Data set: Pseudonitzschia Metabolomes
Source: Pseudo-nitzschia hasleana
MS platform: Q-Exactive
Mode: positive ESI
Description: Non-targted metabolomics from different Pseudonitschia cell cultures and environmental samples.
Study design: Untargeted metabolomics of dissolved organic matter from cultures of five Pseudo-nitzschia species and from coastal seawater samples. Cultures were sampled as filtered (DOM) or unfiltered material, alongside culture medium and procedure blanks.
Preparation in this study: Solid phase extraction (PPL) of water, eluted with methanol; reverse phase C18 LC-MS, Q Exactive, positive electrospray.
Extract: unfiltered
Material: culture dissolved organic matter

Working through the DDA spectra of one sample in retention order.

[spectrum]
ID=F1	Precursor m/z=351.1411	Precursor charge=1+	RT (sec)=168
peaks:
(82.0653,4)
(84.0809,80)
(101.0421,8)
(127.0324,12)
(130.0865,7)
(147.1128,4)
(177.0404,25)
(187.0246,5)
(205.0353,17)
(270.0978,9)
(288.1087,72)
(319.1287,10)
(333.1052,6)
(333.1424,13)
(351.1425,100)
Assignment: C14H27N2O4S2+; most likely C14H26N2O4S2 as [M+H]+. No structure assigned. Confidence 0.91.
Assigned peaks: 351.1425 precursor | 288.1087 C13H22NO2S2+ | 270.0978 C13H20NOS2+ | 205.0353 C8H13O2S2+ | 187.0246 C8H11OS2+ | 177.0404 C7H13OS2+ | 147.1128 C6H15N2O2+ | 130.0865 C6H12NO2+ | 127.0324 C5H7N2S+ | 101.0421 C5H9S+ | 84.0809 C5H10N+ | 82.0653 C5H8N+

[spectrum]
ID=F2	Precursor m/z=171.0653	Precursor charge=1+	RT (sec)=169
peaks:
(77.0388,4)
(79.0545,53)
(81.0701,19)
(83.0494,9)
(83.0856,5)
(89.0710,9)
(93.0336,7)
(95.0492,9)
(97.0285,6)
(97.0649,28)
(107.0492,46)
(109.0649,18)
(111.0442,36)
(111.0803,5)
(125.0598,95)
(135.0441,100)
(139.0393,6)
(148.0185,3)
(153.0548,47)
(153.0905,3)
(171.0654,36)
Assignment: The ion is C8H11O4+. Confidence 1.00.
Assigned peaks: 171.0654 precursor | 153.0548 C8H9O3+ | 139.0393 C7H7O3+ | 135.0441 C8H7O2+ | 125.0598 C7H9O2+ | 111.0442 C6H7O2+ | 109.0649 C7H9O+ | 107.0492 C7H7O+ | 97.0649 C6H9O+ | 97.0285 C5H5O2+ | 95.0492 C6H7O+ | 93.0336 C6H5O+ | 83.0856 C6H11+ | 83.0494 C5H7O+ | 81.0701 C6H9+ | 79.0545 C6H7+ | 77.0388 C6H5+

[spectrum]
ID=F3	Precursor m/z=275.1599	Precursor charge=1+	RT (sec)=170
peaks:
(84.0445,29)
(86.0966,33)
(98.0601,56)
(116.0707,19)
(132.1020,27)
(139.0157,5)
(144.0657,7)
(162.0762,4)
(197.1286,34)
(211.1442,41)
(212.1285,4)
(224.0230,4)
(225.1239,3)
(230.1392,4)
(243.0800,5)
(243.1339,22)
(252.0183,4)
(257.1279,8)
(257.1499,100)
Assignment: C12H23N2O5+; most likely C12H22N2O5 as [M+H]+. No structure assigned. Confidence 0.99.
Assigned peaks: 257.1499 C12H21N2O4+ | 243.1339 C11H19N2O4+ | 230.1392 C11H20NO4+ | 212.1285 C11H18NO3+ | 211.1442 C11H19N2O2+ | 197.1286 C10H17N2O2+ | 162.0762 C6H12NO4+ | 144.0657 C6H10NO3+ | 132.1020 C6H14NO2+ | 116.0707 C5H10NO2+ | 98.0601 C5H8NO+ | 86.0966 C5H12N+ | 84.0445 C4H6NO+

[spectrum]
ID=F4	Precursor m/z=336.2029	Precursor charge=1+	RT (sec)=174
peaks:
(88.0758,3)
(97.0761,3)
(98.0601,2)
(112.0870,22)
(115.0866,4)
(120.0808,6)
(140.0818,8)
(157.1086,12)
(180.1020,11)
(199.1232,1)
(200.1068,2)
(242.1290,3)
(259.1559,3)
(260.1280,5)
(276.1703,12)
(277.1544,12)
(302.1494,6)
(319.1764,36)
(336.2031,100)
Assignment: C16H26N5O3+; most likely C16H25N5O3 as [M+H]+. No structure assigned. Confidence 0.97.
Assigned peaks: 336.2031 precursor | 319.1764 C16H23N4O3+ | 277.1544 C15H21N2O3+ | 276.1703 C15H22N3O2+ | 259.1559 C14H19N4O+ | 242.1290 C14H16N3O+ | 200.1068 C13H14NO+ | 180.1020 C10H14NO2+ | 157.1086 C6H13N4O+ | 140.0818 C6H10N3O+ | 120.0808 C8H10N+ | 115.0866 C5H11N2O+ | 112.0870 C5H10N3+ | 98.0601 C5H8NO+ | 97.0761 C5H9N2+ | 88.0758 C4H10NO+

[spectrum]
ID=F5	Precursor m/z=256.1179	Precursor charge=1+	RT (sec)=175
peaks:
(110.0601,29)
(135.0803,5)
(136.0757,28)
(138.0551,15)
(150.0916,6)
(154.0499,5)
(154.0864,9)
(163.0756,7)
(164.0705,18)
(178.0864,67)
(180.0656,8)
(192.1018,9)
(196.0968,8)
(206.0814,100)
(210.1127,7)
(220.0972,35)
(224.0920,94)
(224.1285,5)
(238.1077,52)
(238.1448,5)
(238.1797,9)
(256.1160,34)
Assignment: C12H18NO5+; most likely C12H17NO5 as [M+H]+. No structure assigned. Confidence 0.89.
Assigned peaks: 256.1160 precursor | 238.1077 C12H16NO4+ | 224.0920 C11H14NO4+ | 220.0972 C12H14NO3+ | 210.1127 C11H16NO3+ | 206.0814 C11H12NO3+ | 196.0968 C10H14NO3+ | 192.1018 C11H14NO2+ | 180.0656 C9H10NO3+ | 178.0864 C10H12NO2+ | 164.0705 C9H10NO2+ | 163.0756 C10H11O2+ | 154.0864 C8H12NO2+ | 154.0499 C7H8NO3+ | 150.0916 C9H12NO+ | 138.0551 C7H8NO2+ | 136.0757 C8H10NO+ | 135.0803 C9H11O+ | 110.0601 C6H8NO+

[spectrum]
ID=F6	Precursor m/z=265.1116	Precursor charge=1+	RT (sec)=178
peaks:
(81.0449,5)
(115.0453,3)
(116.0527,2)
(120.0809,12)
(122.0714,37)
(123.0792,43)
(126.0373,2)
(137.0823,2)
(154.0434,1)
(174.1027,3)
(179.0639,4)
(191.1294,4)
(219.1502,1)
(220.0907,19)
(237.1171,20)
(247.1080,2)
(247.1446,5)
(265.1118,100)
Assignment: The ion is C12H17N4OS+. Confidence 0.93.
Assigned peaks: 265.1118 precursor | 237.1171 C11H17N4S+ | 220.0907 C11H14N3S+ | 191.1294 C10H15N4+ | 179.0639 C9H11N2S+ | 174.1027 C10H12N3+ | 137.0823 C6H9N4+ | 126.0373 C6H8NS+ | 123.0792 C6H9N3+• | 122.0714 C6H8N3+ | 120.0809 C8H10N+ | 116.0527 C5H10NS+ | 81.0449 C4H5N2+

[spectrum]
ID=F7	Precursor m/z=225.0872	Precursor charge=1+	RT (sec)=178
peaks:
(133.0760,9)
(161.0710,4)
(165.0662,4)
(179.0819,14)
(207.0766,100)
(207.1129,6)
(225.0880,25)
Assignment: C10H13N2O4+; most likely C10H12N2O4 as [M+H]+. No structure assigned. Confidence 0.97.
Assigned peaks: 225.0880 precursor | 207.0766 C10H11N2O3+ | 179.0819 C9H11N2O2+ | 161.0710 C9H9N2O+ | 133.0760 C8H9N2+
Ranked candidates for C10H12N2O4 [M+H]+: 28% 3-[5-(2-carboxyethyl)pyrazin-2-yl]propanoic acid, O=C(O)CCc1cnc(CCC(=O)O)cn1 | 72% other

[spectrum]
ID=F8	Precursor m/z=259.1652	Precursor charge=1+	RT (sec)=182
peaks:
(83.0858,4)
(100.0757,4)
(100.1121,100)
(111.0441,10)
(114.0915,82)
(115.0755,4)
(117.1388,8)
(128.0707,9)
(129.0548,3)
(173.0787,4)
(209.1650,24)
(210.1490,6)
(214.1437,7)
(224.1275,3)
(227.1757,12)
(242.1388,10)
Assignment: C12H23N2O4+; most likely C12H22N2O4 as [M+H]+. No structure assigned. Confidence 0.96.
Assigned peaks: 242.1388 C12H20NO4+ | 214.1437 C11H20NO3+ | 128.0707 C6H10NO2+ | 117.1388 C6H17N2+ | 115.0755 C6H11O2+ | 114.0915 C6H12NO+ | 111.0441 C6H7O2+ | 100.1121 C6H14N+ | 83.0858 C6H11+

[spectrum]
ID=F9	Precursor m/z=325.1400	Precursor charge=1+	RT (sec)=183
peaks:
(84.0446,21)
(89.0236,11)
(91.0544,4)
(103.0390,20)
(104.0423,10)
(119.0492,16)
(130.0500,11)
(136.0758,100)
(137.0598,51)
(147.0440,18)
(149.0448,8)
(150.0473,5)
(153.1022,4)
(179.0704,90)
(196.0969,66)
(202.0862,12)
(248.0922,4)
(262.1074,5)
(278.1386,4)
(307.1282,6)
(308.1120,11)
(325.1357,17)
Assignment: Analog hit: Glutamyltyrosine | NC(CCC(O)=NC(Cc1ccc(O)cc1)C(=O)O)C(=O)O | [M+H]+ | delta +14.0157 | +CH2. That gives C15H20N2O6 ([M+H]+). Most simply one more CH2 (methylated form or homolog), position undetermined. The formula is firmer than the structure.
Assigned peaks: 308.1120 C15H18NO6+ | 307.1282 C15H19N2O5+ | 262.1074 C14H16NO4+ | 248.0922 C13H14NO4+ | 202.0862 C12H12NO2+ | 196.0969 C10H14NO3+ | 179.0704 C10H11O3+ | 147.0440 C9H7O2+ | 137.0598 C8H9O2+ | 136.0758 C8H10NO+ | 130.0500 C5H8NO3+ | 119.0492 C8H7O+ | 91.0544 C7H7+ | 84.0446 C4H6NO+

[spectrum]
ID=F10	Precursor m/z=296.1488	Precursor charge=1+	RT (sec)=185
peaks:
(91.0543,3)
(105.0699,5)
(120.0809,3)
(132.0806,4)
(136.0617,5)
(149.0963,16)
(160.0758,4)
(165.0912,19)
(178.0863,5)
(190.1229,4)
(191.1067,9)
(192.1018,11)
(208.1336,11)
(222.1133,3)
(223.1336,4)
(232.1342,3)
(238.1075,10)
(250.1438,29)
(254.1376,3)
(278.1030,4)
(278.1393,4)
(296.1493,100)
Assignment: C15H22NO5+; most likely C15H21NO5 as [M+H]+. No structure assigned. Confidence 0.89.
Assigned peaks: 296.1493 precursor | 278.1393 C15H20NO4+ | 250.1438 C14H20NO3+ | 238.1075 C12H16NO4+ | 232.1342 C14H18NO2+ | 223.1336 C13H19O3+ | 222.1133 C12H16NO3+ | 208.1336 C12H18NO2+ | 192.1018 C11H14NO2+ | 191.1067 C12H15O2+ | 190.1229 C12H16NO+ | 178.0863 C10H12NO2+ | 165.0912 C10H13O2+ | 160.0758 C10H10NO+ | 149.0963 C10H13O+ | 132.0806 C9H10N+ | 120.0809 C8H10N+ | 105.0699 C8H9+ | 91.0543 C7H7+

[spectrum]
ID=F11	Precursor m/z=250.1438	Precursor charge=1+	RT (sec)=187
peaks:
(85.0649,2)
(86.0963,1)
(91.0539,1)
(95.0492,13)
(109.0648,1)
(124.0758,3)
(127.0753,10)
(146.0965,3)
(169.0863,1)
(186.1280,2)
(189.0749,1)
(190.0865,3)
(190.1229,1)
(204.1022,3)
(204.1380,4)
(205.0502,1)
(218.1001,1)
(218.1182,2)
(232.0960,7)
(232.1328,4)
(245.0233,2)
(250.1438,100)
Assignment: The ion is C14H20NO3+. Confidence 0.99.
Assigned peaks: 250.1438 precursor | 232.1328 C14H18NO2+ | 218.1182 C13H16NO2+ | 204.1380 C13H18NO+ | 204.1022 C12H14NO2+ | 190.1229 C12H16NO+ | 190.0865 C11H12NO2+ | 186.1280 C13H16N+ | 169.0863 C9H13O3+ | 146.0965 C10H12N+ | 127.0753 C7H11O2+ | 124.0758 C7H10NO+ | 109.0648 C7H9O+ | 95.0492 C6H7O+ | 91.0539 C7H7+ | 86.0963 C5H12N+ | 85.0649 C5H9O+

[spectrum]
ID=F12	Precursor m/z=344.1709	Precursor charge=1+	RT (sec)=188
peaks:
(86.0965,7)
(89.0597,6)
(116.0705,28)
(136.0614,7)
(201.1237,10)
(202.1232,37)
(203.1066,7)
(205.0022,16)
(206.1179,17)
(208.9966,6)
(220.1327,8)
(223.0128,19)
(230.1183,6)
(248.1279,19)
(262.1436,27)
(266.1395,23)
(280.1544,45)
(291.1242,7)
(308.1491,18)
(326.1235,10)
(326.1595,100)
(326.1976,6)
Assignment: The ion is C16H26NO7+. Confidence 0.99.
Assigned peaks: 326.1595 C16H24NO6+ | 308.1491 C16H22NO5+ | 291.1242 C16H19O5+ | 280.1544 C15H22NO4+ | 266.1395 C14H20NO4+ | 262.1436 C15H20NO3+ | 248.1279 C14H18NO3+ | 230.1183 C14H16NO2+ | 220.1327 C13H18NO2+ | 206.1179 C12H16NO2+ | 203.1066 C13H15O2+ | 202.1232 C13H16NO+ | 136.0614 C4H10NO4+ | 116.0705 C5H10NO2+ | 89.0597 C4H9O2+ | 86.0965 C5H12N+
